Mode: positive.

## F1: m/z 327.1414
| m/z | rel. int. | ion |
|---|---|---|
| 81.0701 | 5 | C6H9+ |
| 89.0597 | 12 | C4H9O2+ |
| 93.0698 | 3 | C7H9+ |
| 95.0855 | 5 | C7H11+ |
| 107.0852 | 5 | C8H11+ |
| 111.0805 | 2 | C7H11O+ |
| 119.0856 | 5 | C9H11+ |
| 127.0377 | 4 | C4H8NaO3+ |
| 133.0859 | 8 | C6H13O3+ (C8H11NaO4 lost) |
| 209.0786 | 7 | C9H14NaO4+ (C5H10O3 lost) |
| 223.0945 | 19 | C10H16NaO4+ (C4H8O3 lost) |
| 227.0895 | 41 | C9H16NaO5+ (C5H8O2 lost) |
| 273.1833 | 2 |  |
| 327.1412 | 100 | precursor |
-> Likely formula C14H24O7 ([M+Na]+, ion C14H24NaO7+). Estimated probability 0.92. Retention time: 165 s.

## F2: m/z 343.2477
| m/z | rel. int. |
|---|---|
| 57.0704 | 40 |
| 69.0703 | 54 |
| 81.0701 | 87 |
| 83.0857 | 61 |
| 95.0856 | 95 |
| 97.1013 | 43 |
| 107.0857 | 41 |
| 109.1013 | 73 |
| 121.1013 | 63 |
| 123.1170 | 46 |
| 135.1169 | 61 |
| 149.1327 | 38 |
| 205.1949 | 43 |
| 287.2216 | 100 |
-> No annotation. Retention time: 229 s.

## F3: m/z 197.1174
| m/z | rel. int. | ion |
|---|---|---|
| 91.0543 | 5 | C7H7+ (C4H10O3 lost) |
| 93.0700 | 12 | C7H9+ (C4H8O3 lost) |
| 105.0700 | 7 | C8H9+ (C3H8O3 lost) |
| 107.0857 | 43 | C8H11+ (C3H6O3 lost) |
| 109.1014 | 5 | C8H13+ (C3H4O3 lost) |
| 119.0858 | 6 | C9H11+ (C2H6O3 lost) |
| 133.1013 | 39 | C10H13+ (CH2O2 + H2O lost) |
| 135.1170 | 54 | C10H15+ (CH2O3 lost) |
| 137.0962 | 5 | C9H13O+ (C2H4O2 lost) |
| 151.1122 | 6 | C10H15O+ (CH2O2 lost) |
| 161.0963 | 31 | C11H13O+ (2 H2O lost) |
| 179.1069 | 100 | C11H15O2+ (H2O lost) |
| 180.1105 | 6 |  |
| 197.1175 | 76 | precursor |
-> Putatively Loliolide (C11H16O3, [M+H]+): C1(=O)C=C2C(C)(C)CC(O)CC2(C)O1. Class: Benzofurans. Retention time: 122 s.

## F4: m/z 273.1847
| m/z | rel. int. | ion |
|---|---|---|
| 69.0703 | 28 | C5H9+ |
| 81.0702 | 21 | C6H9+ (C12H16O2 lost) |
| 95.0858 | 27 | C7H11+ (C11H14O2 lost) |
| 109.1014 | 22 | C8H13+ (C10H12O2 lost) |
| 119.0859 | 32 | C9H11+ (C9H14O2 lost) |
| 121.1013 | 26 | C9H13+ (C9H12O2 lost) |
| 133.1015 | 24 | C10H13+ (C8H12O2 lost) |
| 135.0804 | 43 | C9H11O+ (C9H14O lost) |
| 135.1171 | 21 | C10H15+ (C8H10O2 lost) |
| 147.1172 | 27 | C11H15+ (C7H10O2 lost) |
| 157.1013 | 23 | C12H13+ (C6H12O2 lost) |
| 159.1176 | 21 | C12H15+ (C6H10O2 lost) |
| 255.1745 | 32 | C18H23O+ (H2O lost) |
| 273.1849 | 100 | precursor |
-> Ion formula C18H25O2+; adduct and structure open. Estimated probability 0.99. Retention time: 238 s.

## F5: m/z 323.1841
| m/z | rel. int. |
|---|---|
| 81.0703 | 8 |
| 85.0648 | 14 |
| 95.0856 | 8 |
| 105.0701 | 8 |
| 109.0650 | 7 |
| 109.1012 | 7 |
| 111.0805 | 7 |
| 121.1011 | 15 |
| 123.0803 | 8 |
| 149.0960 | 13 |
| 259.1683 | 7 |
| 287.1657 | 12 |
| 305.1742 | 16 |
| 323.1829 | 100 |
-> No annotation. Retention time: 172 s.

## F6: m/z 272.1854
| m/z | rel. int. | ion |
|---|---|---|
| 58.0658 | 10 |  |
| 81.0700 | 29 | C6H9+ (C8H17NO4 lost) |
| 85.0653 | 17 | C5H9O+ (C9H17NO3 lost) |
| 95.0860 | 21 | C7H11+ (C7H15NO4 lost) |
| 100.0396 | 35 |  |
| 115.0391 | 74 | C5H7O3+ (C9H19NO lost) |
| 123.0808 | 10 | C8H11O+ (C6H15NO3 lost) |
| 123.1168 | 39 | C9H15+ (C5H11NO4 lost) |
| 132.0657 | 32 |  |
| 153.0918 | 21 | C9H13O2+ (C5H13NO2 lost) |
| 172.0976 | 9 | C8H14NO3+ (C6H12O lost) |
| 192.9121 | 16 |  |
| 195.1020 | 100 | C11H15O3+ (C3H11NO lost) |
| 216.1238 | 21 | C10H18NO4+ (C4H8 lost) |
-> Ion formula C14H26NO4+; adduct and structure open. Estimated probability 1.00. Retention time: 165 s.

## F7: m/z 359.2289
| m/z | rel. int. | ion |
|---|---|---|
| 70.0655 | 9 | C4H8N+ |
| 86.0966 | 100 | C5H12N+ |
| 87.0442 | 7 | C4H7O2+ |
| 123.1168 | 3 |  |
| 144.1021 | 21 | C7H14NO2+ |
| 183.1131 | 7 | C9H15N2O2+ (C7H16N2O3 lost) |
| 200.1394 | 28 | C9H18N3O2+ (C7H13NO3 lost) |
| 201.1234 | 8 | C9H17N2O3+ (C7H14N2O2 lost) |
| 228.1336 | 12 | C10H18N3O3+ (C6H13NO2 lost) |
| 229.1180 | 9 | C10H17N2O4+ (C6H14N2O lost) |
-> Likely formula C16H30N4O5 ([M+H]+, ion C16H31N4O5+). Estimated probability 0.98. Retention time: 117 s.

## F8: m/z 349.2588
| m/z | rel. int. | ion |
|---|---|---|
| 67.0545 | 30 | C5H7+ |
| 69.0702 | 23 | C5H9+ |
| 71.0495 | 29 | C4H7O+ |
| 81.0701 | 52 | C6H9+ |
| 93.0700 | 40 | C7H9+ |
| 95.0855 | 40 | C7H11+ |
| 107.0856 | 37 | C8H11+ |
| 121.1013 | 74 | C9H13+ |
| 123.1169 | 21 | C9H15+ |
| 135.1169 | 50 | C10H15+ |
| 202.1074 | 23 |  |
| 259.2057 | 25 | C18H27O+ (H10O5 lost) |
| 277.2157 | 100 | C18H29O2+ (H8O4 lost) |
| 295.2262 | 54 | C18H31O3+ (3 H2O lost) |
-> Likely formula C18H36O6 ([M+H]+, ion C18H37O6+). Likely class: Fatty Acyls. Estimated probability 0.97. Retention time: 147 s.
Chance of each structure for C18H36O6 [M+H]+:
  9,10,12,13-Tetrahydroxyoctadecanoic acid, CCCCCC(O)C(O)CC(O)C(O)CCCCCCCC(=O)O 19%
  O=C(O)CCCCCCCC(O)CCC(O)C(O)CCCCCO (in silico) 5%
  none of these 76%

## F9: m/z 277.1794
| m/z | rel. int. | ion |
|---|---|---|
| 81.0701 | 9 | C6H9+ (C11H16O3 lost) |
| 95.0855 | 10 | C7H11+ (C10H14O3 lost) |
| 97.0648 | 8 | C6H9O+ (C11H16O2 lost) |
| 107.0855 | 7 | C8H11+ (C9H14O3 lost) |
| 109.0650 | 21 | C7H9O+ (C10H16O2 lost) |
| 121.1013 | 30 | C9H13+ (C8H12O3 lost) |
| 123.0805 | 40 | C8H11O+ (C9H14O2 lost) |
| 135.1168 | 7 | C10H15+ (C7H10O3 lost) |
| 139.1120 | 10 | C9H15O+ (C8H10O2 lost) |
| 149.0962 | 9 | C10H13O+ (C7H12O2 lost) |
| 173.1322 | 10 | C13H17+ (C4H8O3 lost) |
| 213.1641 | 24 | C16H21+ (CH2O2 + H2O lost) |
| 231.1745 | 55 | C16H23O+ (CH2O2 lost) |
| 277.1797 | 100 | precursor |
-> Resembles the [M+H]+ spectrum of 1,2-Dihydro-alpha-santonin (CC1=C2C3OC(=O)C(C)C3CCC2(C)CCC1=O, m/z 249.1485); the precursor differs by +C2H4. Likely C17H24O3, observed as [M+H]+. The formula is firmer than the structure. Retention time: 192 s.

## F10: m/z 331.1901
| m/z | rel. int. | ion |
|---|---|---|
| 57.0704 | 4 | C4H9+ |
| 69.0703 | 5 | C5H9+ |
| 81.0699 | 17 | C6H9+ |
| 93.0699 | 9 | C7H9+ |
| 95.0855 | 20 | C7H11+ |
| 107.0855 | 11 | C8H11+ |
| 109.1012 | 14 | C8H13+ |
| 121.1010 | 5 | C9H13+ |
| 123.1170 | 13 | C9H15+ |
| 135.1169 | 8 | C10H15+ (C10H12O4 lost) |
| 203.1063 | 28 | C13H15O2+ (C7H12O2 lost) |
| 225.1286 | 4 | C16H17O+ (C4H10O3 lost) |
| 285.1848 | 9 | C19H25O2+ (CH2O2 lost) |
| 331.1894 | 100 | precursor |
-> Ion formula C20H27O4+; adduct and structure open. Estimated probability 1.00. Retention time: 205 s.

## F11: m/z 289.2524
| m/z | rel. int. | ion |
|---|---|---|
| 81.0701 | 80 | C6H9+ |
| 93.0700 | 21 | C7H9+ (C13H24O lost) |
| 95.0856 | 62 | C7H11+ (C13H22O lost) |
| 107.0857 | 32 | C8H11+ (C12H22O lost) |
| 109.0649 | 20 | C7H9O+ (C13H24 lost) |
| 109.1013 | 47 | C8H13+ (C12H20O lost) |
| 119.0857 | 20 | C9H11+ (C11H22O lost) |
| 121.1012 | 24 | C9H13+ (C11H20O lost) |
| 123.1170 | 25 | C9H15+ (C11H18O lost) |
| 133.1013 | 23 | C10H13+ (C10H20O lost) |
| 135.1169 | 16 | C10H15+ (C10H18O lost) |
| 147.1169 | 14 | C11H15+ (C9H18O lost) |
| 151.1119 | 100 | C10H15O+ (C10H18 lost) |
| 189.1638 | 25 | C14H21+ (C6H12O lost) |
-> Ion formula C20H33O+; adduct and structure open. Estimated probability 1.00. Retention time: 267 s.

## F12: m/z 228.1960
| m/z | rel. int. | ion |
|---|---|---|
| 55.0548 | 23 | C4H7+ (C9H19NO2 lost) |
| 67.0546 | 31 | C5H7+ (C8H19NO2 lost) |
| 69.0703 | 22 | C5H9+ (C8H17NO2 lost) |
| 81.0701 | 46 | C6H9+ (C7H17NO2 lost) |
| 83.0857 | 45 | C6H11+ (C7H15NO2 lost) |
| 95.0857 | 100 | C7H11+ (C6H15NO2 lost) |
| 97.1013 | 29 | C7H13+ (C6H13NO2 lost) |
| 109.1013 | 66 | C8H13+ (C5H13NO2 lost) |
| 119.0858 | 22 | C9H11+ (C4H15NO2 lost) |
| 133.1012 | 33 | C10H13+ (C3H13NO2 lost) |
| 175.1484 | 61 | C13H19+ (2 H2O + NH3 lost) |
| 193.1590 | 25 | C13H21O+ (H2O + NH3 lost) |
| 215.1279 | 14 |  |
| 228.1971 | 14 | precursor |
-> Ion formula C13H26NO2+; adduct and structure open. Likely class: Fatty Acyls. Estimated probability 1.00. Retention time: 192 s.

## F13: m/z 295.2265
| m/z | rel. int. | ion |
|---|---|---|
| 67.0547 | 38 | C5H7+ |
| 69.0703 | 48 | C5H9+ |
| 81.0700 | 76 | C6H9+ |
| 93.0699 | 70 | C7H9+ |
| 95.0493 | 37 | C6H7O+ |
| 95.0856 | 79 | C7H11+ |
| 107.0854 | 57 | C8H11+ (C10H20O3 lost) |
| 109.1013 | 62 | C8H13+ (C10H18O3 lost) |
| 121.1012 | 100 | C9H13+ (C9H18O3 lost) |
| 123.1171 | 38 | C9H15+ (C9H16O3 lost) |
| 133.1014 | 46 | C10H13+ (C8H18O3 lost) |
| 135.1169 | 49 | C10H15+ (C8H16O3 lost) |
| 259.2055 | 37 | C18H27O+ (2 H2O lost) |
| 277.2152 | 78 | C18H29O2+ (H2O lost) |
-> Ion formula C18H31O3+; adduct and structure open. Estimated probability 1.00. Retention time: 175 s.

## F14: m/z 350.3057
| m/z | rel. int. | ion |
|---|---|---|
| 69.0704 | 9 | C5H9+ |
| 81.0701 | 17 | C6H9+ |
| 83.0858 | 10 | C6H11+ |
| 91.0543 | 17 | C7H7+ |
| 93.0700 | 11 | C7H9+ |
| 95.0855 | 24 | C7H11+ |
| 107.0858 | 14 | C8H11+ |
| 109.1012 | 20 | C8H13+ |
| 121.1012 | 16 | C9H13+ |
| 123.1170 | 11 | C9H15+ |
| 272.1068 | 64 |  |
| 305.2471 | 100 | C20H33O2+ (C2H7N lost) |
| 315.2302 | 19 |  |
| 333.2427 | 13 |  |
-> Likely formula C22H36O2 ([M+NH4]+, ion C22H40NO2+). Estimated probability 0.96. Retention time: 266 s.

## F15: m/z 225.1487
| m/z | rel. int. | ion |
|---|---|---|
| 71.0495 | 22 | C4H7O+ (C9H14O2 lost) |
| 97.0650 | 17 | C6H9O+ (C7H12O2 lost) |
| 99.0441 | 100 | C5H7O2+ (C8H14O lost) |
| 107.0855 | 35 | C8H11+ (C5H10O3 lost) |
| 109.0648 | 30 | C7H9O+ (C6H12O2 lost) |
| 123.0805 | 25 | C8H11O+ (C5H10O2 lost) |
| 123.1167 | 19 | C9H15+ (C4H6O3 lost) |
| 147.1171 | 16 | C11H15+ (C2H6O3 lost) |
| 149.0962 | 24 | C10H13O+ (C3H8O2 lost) |
| 165.1276 | 20 | C11H17O+ (C2H4O2 lost) |
| 167.1068 | 34 | C10H15O2+ (C3H6O lost) |
| 183.1380 | 45 | C11H19O2+ (C2H2O lost) |
| 207.1380 | 35 | C13H19O2+ (H2O lost) |
| 225.1484 | 24 | precursor |
-> Ion formula C13H21O3+; adduct and structure open. Estimated probability 1.00. Retention time: 140 s.

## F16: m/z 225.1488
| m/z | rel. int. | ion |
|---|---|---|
| 69.0703 | 10 | C5H9+ (C8H12O3 lost) |
| 81.0700 | 18 | C6H9+ (C7H12O3 lost) |
| 83.0855 | 10 | C6H11+ (C7H10O3 lost) |
| 93.0700 | 11 | C7H9+ (C6H12O3 lost) |
| 95.0492 | 49 | C6H7O+ (C7H14O2 lost) |
| 95.0857 | 34 | C7H11+ (C6H10O3 lost) |
| 107.0855 | 11 | C8H11+ (C5H10O3 lost) |
| 109.1014 | 29 | C8H13+ (C5H8O3 lost) |
| 123.1170 | 100 | C9H15+ (C4H6O3 lost) |
| 133.1014 | 9 | C10H13+ (C3H8O3 lost) |
| 137.0962 | 44 | C9H13O+ (C4H8O2 lost) |
| 151.1119 | 16 | C10H15O+ (C3H6O2 lost) |
| 179.1068 | 93 | C11H15O2+ (C2H6O lost) |
| 194.1187 | 11 |  |
-> Ion formula C13H21O3+; adduct and structure open. Estimated probability 1.00. Retention time: 187 s.

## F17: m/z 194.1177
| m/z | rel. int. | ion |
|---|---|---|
| 58.0656 | 16 | C3H8N+ (C8H8O2 lost) |
| 89.0598 | 5 |  |
| 107.0492 | 3 | C7H7O+ (C4H9NO lost) |
| 107.0857 | 2 |  |
| 121.1011 | 5 | C9H13+ (C2H3NO2 lost) |
| 135.0442 | 53 | C8H7O2+ (C3H9N lost) |
| 135.1167 | 2 |  |
| 136.0475 | 2 |  |
| 137.0963 | 6 | C9H13O+ (C2H3NO lost) |
| 149.1326 | 2 |  |
| 177.1276 | 2 |  |
| 194.1177 | 100 | precursor |
-> Ion formula C11H16NO2+; adduct and structure open. Estimated probability 1.00. Retention time: 170 s.
Chance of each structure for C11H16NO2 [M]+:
  (4-carboxyphenyl)methyl-trimethylazanium, C[N+](C)(C)Cc1ccc(C(=O)O)cc1 30%
  none of these 70%

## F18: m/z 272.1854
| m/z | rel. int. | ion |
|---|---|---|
| 81.0701 | 6 | C6H9+ (C8H17NO4 lost) |
| 95.0857 | 10 | C7H11+ (C7H15NO4 lost) |
| 107.0857 | 5 | C8H11+ (C6H15NO4 lost) |
| 109.1014 | 15 | C8H13+ (C6H13NO4 lost) |
| 119.0857 | 5 | C9H11+ (C5H15NO4 lost) |
| 121.1014 | 8 | C9H13+ (C5H13NO4 lost) |
| 137.0962 | 4 | C9H13O+ (C5H13NO3 lost) |
| 139.0754 | 6 | C8H11O2+ (C6H15NO2 lost) |
| 149.1327 | 8 | C11H17+ (C3H9NO4 lost) |
| 151.1481 | 5 | C11H19+ (C3H7NO4 lost) |
| 175.1486 | 5 | C13H19+ (CH7NO4 lost) |
| 195.1382 | 100 | C12H19O2+ (C2H7NO2 lost) |
| 196.1418 | 5 |  |
| 255.1591 | 55 | C14H23O4+ (NH3 lost) |
-> Ion formula C14H26NO4+; adduct and structure open. Estimated probability 1.00. Retention time: 203 s.

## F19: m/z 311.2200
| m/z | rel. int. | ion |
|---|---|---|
| 89.0599 | 47 |  |
| 95.0857 | 55 | C7H11+ |
| 105.0703 | 36 | C8H9+ |
| 107.0858 | 69 | C8H11+ |
| 108.0444 | 37 |  |
| 109.1013 | 56 | C8H13+ |
| 119.0857 | 33 | C9H11+ (C9H20O4 lost) |
| 125.0961 | 40 | C8H13O+ (C10H18O3 lost) |
| 156.0117 | 95 |  |
| 156.0773 | 100 |  |
| 175.1482 | 38 | C13H19+ (C5H12O4 lost) |
| 275.2013 | 37 | C18H27O2+ (2 H2O lost) |
| 293.2130 | 40 | C18H29O3+ (H2O lost) |
| 311.2211 | 54 | precursor |
-> Ion formula C18H31O4+; adduct and structure open. Estimated probability 0.99. Retention time: 166 s.

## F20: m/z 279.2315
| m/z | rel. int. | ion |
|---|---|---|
| 67.0546 | 53 | C5H7+ |
| 81.0701 | 98 | C6H9+ (C12H22O2 lost) |
| 83.0857 | 27 | C6H11+ (C12H20O2 lost) |
| 93.0699 | 26 | C7H9+ (C11H22O2 lost) |
| 95.0857 | 100 | C7H11+ (C11H20O2 lost) |
| 109.1014 | 69 | C8H13+ (C10H18O2 lost) |
| 121.1011 | 43 | C9H13+ (C9H18O2 lost) |
| 123.1169 | 38 | C9H15+ (C9H16O2 lost) |
| 133.1015 | 24 | C10H13+ (C8H18O2 lost) |
| 135.1170 | 39 | C10H15+ (C8H16O2 lost) |
| 147.1172 | 32 | C11H15+ (C7H16O2 lost) |
| 149.0236 | 32 |  |
| 261.2217 | 28 | C18H29O+ (H2O lost) |
| 279.2320 | 65 | precursor |
-> Ion formula C18H31O2+; adduct and structure open. Likely class: Fatty Acyls. Estimated probability 1.00. Retention time: 235 s.

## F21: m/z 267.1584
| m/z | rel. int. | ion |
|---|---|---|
| 71.0495 | 25 | C4H7O+ (C11H16O3 lost) |
| 73.0287 | 25 | C3H5O2+ (C12H18O2 lost) |
| 97.0648 | 25 | C6H9O+ (C9H14O3 lost) |
| 99.0441 | 100 | C5H7O2+ (C10H16O2 lost) |
| 107.0855 | 26 | C8H11+ (C7H12O4 lost) |
| 109.0648 | 36 | C7H9O+ (C8H14O3 lost) |
| 121.1011 | 26 | C9H13+ (C6H10O4 lost) |
| 123.0805 | 32 | C8H11O+ (C7H12O3 lost) |
| 149.0963 | 26 | C10H13O+ (C5H10O3 lost) |
| 189.1273 | 29 | C13H17O+ (C2H6O3 lost) |
| 231.1379 | 30 | C15H19O2+ (2 H2O lost) |
| 249.1113 | 39 |  |
| 249.1474 | 33 | C15H21O3+ (H2O lost) |
| 267.1576 | 76 | precursor |
-> Ion formula C15H23O4+; adduct and structure open. Estimated probability 1.00. Retention time: 128 s.

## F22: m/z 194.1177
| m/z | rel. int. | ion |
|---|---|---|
| 58.0656 | 19 | C3H8N+ (C8H8O2 lost) |
| 89.0598 | 4 |  |
| 107.0494 | 2 | C7H7O+ (C4H9NO lost) |
| 135.0442 | 56 | C8H7O2+ (C3H9N lost) |
| 136.0473 | 2 |  |
| 194.1177 | 100 | precursor |
-> Likely formula C11H16NO2 ([M]+, ion C11H16NO2+). Estimated probability 0.88. Retention time: 225 s.
Chance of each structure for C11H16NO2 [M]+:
  (4-carboxyphenyl)methyl-trimethylazanium, C[N+](C)(C)Cc1ccc(C(=O)O)cc1 57%
  (3-carboxyphenyl)methyl-trimethylazanium, C[N+](C)(C)Cc1cccc(C(=O)O)c1 6%
  none of these 37%

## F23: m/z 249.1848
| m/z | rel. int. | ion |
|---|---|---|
| 79.0545 | 20 | C6H7+ (C10H18O2 lost) |
| 81.0701 | 30 | C6H9+ (C10H16O2 lost) |
| 93.0700 | 35 | C7H9+ (C9H16O2 lost) |
| 95.0856 | 32 | C7H11+ (C9H14O2 lost) |
| 107.0854 | 27 | C8H11+ (C8H14O2 lost) |
| 109.1013 | 9 | C8H13+ (C8H12O2 lost) |
| 119.0854 | 9 | C9H11+ (C7H14O2 lost) |
| 121.1011 | 55 | C9H13+ (C7H12O2 lost) |
| 124.0871 | 19 |  |
| 133.1012 | 15 | C10H13+ (C6H12O2 lost) |
| 135.1168 | 21 | C10H15+ (C6H10O2 lost) |
| 162.0426 | 45 |  |
| 231.1757 | 15 | C16H23O+ (H2O lost) |
| 249.1851 | 100 | precursor |
-> Ion formula C16H25O2+; adduct and structure open. Estimated probability 1.00. Retention time: 253 s.

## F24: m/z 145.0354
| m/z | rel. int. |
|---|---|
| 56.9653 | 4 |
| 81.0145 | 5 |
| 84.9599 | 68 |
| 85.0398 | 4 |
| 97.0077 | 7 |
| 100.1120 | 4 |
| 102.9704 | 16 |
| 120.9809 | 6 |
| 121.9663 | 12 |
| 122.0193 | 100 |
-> Not annotated. Retention time: 128 s.

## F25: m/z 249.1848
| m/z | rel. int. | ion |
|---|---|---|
| 57.0704 | 16 | C4H9+ (C12H16O2 lost) |
| 81.0701 | 2 |  |
| 137.0599 | 8 | C8H9O2+ (C8H16 lost) |
| 162.0427 | 5 |  |
| 193.1226 | 64 | C12H17O2+ (C4H8 lost) |
| 194.1262 | 3 |  |
| 249.1851 | 100 | precursor |
-> Ion formula C16H25O2+; adduct and structure open. Possibly formed in the source. Estimated probability 1.00. Retention time: 264 s.

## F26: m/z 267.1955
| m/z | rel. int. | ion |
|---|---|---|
| 73.0287 | 23 | C3H5O2+ (C13H22O lost) |
| 81.0702 | 24 | C6H9+ (C10H18O3 lost) |
| 89.0598 | 19 |  |
| 93.0701 | 28 | C7H9+ (C9H18O3 lost) |
| 95.0858 | 36 | C7H11+ (C9H16O3 lost) |
| 109.1010 | 30 | C8H13+ (C8H14O3 lost) |
| 119.0856 | 20 | C9H11+ (C7H16O3 lost) |
| 121.1013 | 36 | C9H13+ (C7H14O3 lost) |
| 137.0966 | 28 | C9H13O+ (C7H14O2 lost) |
| 147.1170 | 22 | C11H15+ (C5H12O3 lost) |
| 193.1227 | 100 | C12H17O2+ (C4H10O lost) |
| 235.1697 | 22 | C15H23O2+ (CH4O lost) |
| 249.1855 | 38 | C16H25O2+ (H2O lost) |
| 267.1951 | 48 | precursor |
-> Likely formula C16H26O3 ([M+H]+, ion C16H27O3+). Estimated probability 0.77. Retention time: 204 s.

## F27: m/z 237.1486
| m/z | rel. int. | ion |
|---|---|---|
| 93.0699 | 4 | C7H9+ (C7H12O3 lost) |
| 99.0442 | 3 | C5H7O2+ (C9H14O lost) |
| 109.0649 | 4 | C7H9O+ (C7H12O2 lost) |
| 121.0648 | 5 | C8H9O+ (C6H12O2 lost) |
| 131.0856 | 3 | C10H11+ (C4H10O3 lost) |
| 135.0805 | 4 | C9H11O+ (C5H10O2 lost) |
| 137.0598 | 4 | C8H9O2+ (C6H12O lost) |
| 139.0757 | 3 | C8H11O2+ (C6H10O lost) |
| 159.1171 | 23 | C12H15+ (C2H6O3 lost) |
| 163.0756 | 7 | C10H11O2+ (C4H10O lost) |
| 177.1276 | 7 | C12H17O+ (C2H4O2 lost) |
| 181.0861 | 13 | C10H13O3+ (C4H8 lost) |
| 219.1384 | 8 | C14H19O2+ (H2O lost) |
| 237.1487 | 100 | precursor |
-> Ion formula C14H21O3+; adduct and structure open. Estimated probability 1.00. Retention time: 168 s.

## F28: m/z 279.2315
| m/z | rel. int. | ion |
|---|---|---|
| 69.0703 | 7 | C5H9+ |
| 81.0701 | 18 | C6H9+ (C12H22O2 lost) |
| 93.0700 | 9 | C7H9+ (C11H22O2 lost) |
| 95.0856 | 25 | C7H11+ (C11H20O2 lost) |
| 97.0650 | 11 | C6H9O+ (C12H22O lost) |
| 107.0857 | 12 | C8H11+ (C10H20O2 lost) |
| 109.1014 | 25 | C8H13+ (C10H18O2 lost) |
| 111.0806 | 94 | C7H11O+ (C11H20O lost) |
| 121.1013 | 23 | C9H13+ (C9H18O2 lost) |
| 123.1169 | 17 | C9H15+ (C9H16O2 lost) |
| 135.1170 | 16 | C10H15+ (C8H16O2 lost) |
| 139.1120 | 10 | C9H15O+ (C9H16O lost) |
| 203.1797 | 10 | C15H23+ (C3H8O2 lost) |
| 279.2317 | 100 | precursor |
-> Ion formula C18H31O2+; adduct and structure open. Estimated probability 1.00. Retention time: 256 s.

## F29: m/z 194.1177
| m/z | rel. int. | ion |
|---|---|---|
| 58.0656 | 17 | C3H8N+ (C8H8O2 lost) |
| 89.0598 | 6 |  |
| 93.0699 | 2 |  |
| 107.0493 | 2 | C7H7O+ (C4H9NO lost) |
| 133.0859 | 2 |  |
| 133.1014 | 2 |  |
| 135.0441 | 56 | C8H7O2+ (C3H9N lost) |
| 135.0805 | 2 |  |
| 147.1169 | 2 |  |
| 170.9733 | 2 |  |
| 194.1177 | 100 | precursor |
-> Likely formula C11H16NO2 ([M]+, ion C11H16NO2+). Estimated probability 0.85. Retention time: 137 s.
Chance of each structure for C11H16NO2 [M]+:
  (4-carboxyphenyl)methyl-trimethylazanium, C[N+](C)(C)Cc1ccc(C(=O)O)cc1 57%
  (3-carboxyphenyl)methyl-trimethylazanium, C[N+](C)(C)Cc1cccc(C(=O)O)c1 6%
  none of these 37%

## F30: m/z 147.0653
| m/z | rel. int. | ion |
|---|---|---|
| 57.0342 | 12 | C3H5O+ (C3H6O3 lost) |
| 61.0290 | 14 | C2H5O2+ (C4H6O2 lost) |
| 69.0339 | 100 | C4H5O+ (C2H6O3 lost) |
| 71.0494 | 15 | C4H7O+ (C2H4O3 lost) |
| 83.0494 | 34 | C5H7O+ (CH2O2 + H2O lost) |
| 85.0286 | 44 | C4H5O2+ (C2H6O2 lost) |
| 88.9527 | 14 |  |
| 103.0391 | 42 | C4H7O3+ (C2H4O lost) |
| 111.0442 | 20 | C6H7O2+ (2 H2O lost) |
| 122.0194 | 11 |  |
| 123.9645 | 24 |  |
| 124.0151 | 73 |  |
| 142.0257 | 11 |  |
| 147.0654 | 91 | precursor |
-> Ion formula C6H11O4+; adduct and structure open. Estimated probability 1.00. Retention time: 122 s.
Chance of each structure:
  Isosorbide, OC1COC2C(O)COC12 as [M+H]+ 21%
  1,5-anhydro-glucitol, OCC1OCC(O)C(O)C1O as [M+H-H2O]+ 8%
  Arabino-2-deoxyhexose, OCC1OC(O)CC(O)C1O as [M+H-H2O]+ 7%
  2-[(1R)-1,2-dihydroxyethyl]oxolane-3,4-diol, OCC(O)C1OCC(O)C1O as [M+H-H2O]+ 5%
  5-[(1R)-1,2-dihydroxyethyl]oxolane-2,4-diol, OCC(O)C1OC(O)CC1O as [M+H-H2O]+ 3%
  none of these 56%

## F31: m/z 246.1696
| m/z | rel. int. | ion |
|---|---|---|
| 56.9651 | 4 |  |
| 81.0702 | 6 | C6H9+ (C6H15NO4 lost) |
| 93.0701 | 5 | C7H9+ (C5H15NO4 lost) |
| 95.0854 | 5 | C7H11+ (C5H13NO4 lost) |
| 124.0872 | 29 |  |
| 133.1011 | 7 | C10H13+ (C2H11NO4 lost) |
| 145.1011 | 6 | C11H13+ (CH11NO4 lost) |
| 147.1165 | 5 | C11H15+ (CH9NO4 lost) |
| 151.1121 | 6 | C10H15O+ (C2H9NO3 lost) |
| 178.1209 | 20 |  |
| 191.1068 | 5 |  |
| 205.1313 | 100 |  |
| 206.1336 | 5 |  |
| 228.1025 | 5 |  |
-> Ion formula C12H24NO4+; adduct and structure open. Estimated probability 0.94. Retention time: 150 s.

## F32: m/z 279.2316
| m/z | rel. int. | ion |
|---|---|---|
| 67.0546 | 42 | C5H7+ |
| 69.0703 | 25 | C5H9+ |
| 81.0701 | 90 | C6H9+ (C12H22O2 lost) |
| 93.0699 | 41 | C7H9+ (C11H22O2 lost) |
| 95.0857 | 95 | C7H11+ (C11H20O2 lost) |
| 107.0857 | 34 | C8H11+ (C10H20O2 lost) |
| 109.1014 | 84 | C8H13+ (C10H18O2 lost) |
| 121.1012 | 32 | C9H13+ (C9H18O2 lost) |
| 123.1169 | 92 | C9H15+ (C9H16O2 lost) |
| 133.1014 | 30 | C10H13+ (C8H18O2 lost) |
| 135.1171 | 43 | C10H15+ (C8H16O2 lost) |
| 149.0238 | 26 |  |
| 261.2215 | 28 | C18H29O+ (H2O lost) |
| 279.2324 | 100 | precursor |
-> Ion formula C18H31O2+; adduct and structure open. Estimated probability 1.00. Retention time: 213 s.

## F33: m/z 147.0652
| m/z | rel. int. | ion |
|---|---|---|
| 55.0548 | 15 | C4H7+ (C2H4O4 lost) |
| 61.0289 | 16 | C2H5O2+ (C4H6O2 lost) |
| 64.9277 | 12 |  |
| 69.0339 | 100 | C4H5O+ (C2H6O3 lost) |
| 71.0495 | 24 | C4H7O+ (C2H4O3 lost) |
| 83.0493 | 39 | C5H7O+ (CH2O2 + H2O lost) |
| 85.0285 | 48 | C4H5O2+ (C2H6O2 lost) |
| 87.0440 | 14 | C4H7O2+ (C2H4O2 lost) |
| 103.0390 | 34 | C4H7O3+ (C2H4O lost) |
| 111.0439 | 23 | C6H7O2+ (2 H2O lost) |
| 119.0857 | 27 |  |
| 123.9645 | 77 |  |
| 124.0150 | 76 |  |
| 147.0658 | 95 | precursor |
-> Ion formula C6H11O4+; adduct and structure open. Estimated probability 1.00. Retention time: 184 s.
Chance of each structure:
  Isosorbide, OC1COC2C(O)COC12 as [M+H]+ 21%
  1,5-anhydro-glucitol, OCC1OCC(O)C(O)C1O as [M+H-H2O]+ 8%
  Arabino-2-deoxyhexose, OCC1OC(O)CC(O)C1O as [M+H-H2O]+ 7%
  2-[(1R)-1,2-dihydroxyethyl]oxolane-3,4-diol, OCC(O)C1OCC(O)C1O as [M+H-H2O]+ 5%
  5-[(1R)-1,2-dihydroxyethyl]oxolane-2,4-diol, OCC(O)C1OC(O)CC1O as [M+H-H2O]+ 3%
  none of these 56%

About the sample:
Source given for the study: environmental samples
Instrument: Q Exactive
Preparation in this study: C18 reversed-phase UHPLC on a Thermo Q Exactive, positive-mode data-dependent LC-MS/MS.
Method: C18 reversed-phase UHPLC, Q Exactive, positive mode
Dataset: EMP 500 Metabolomics
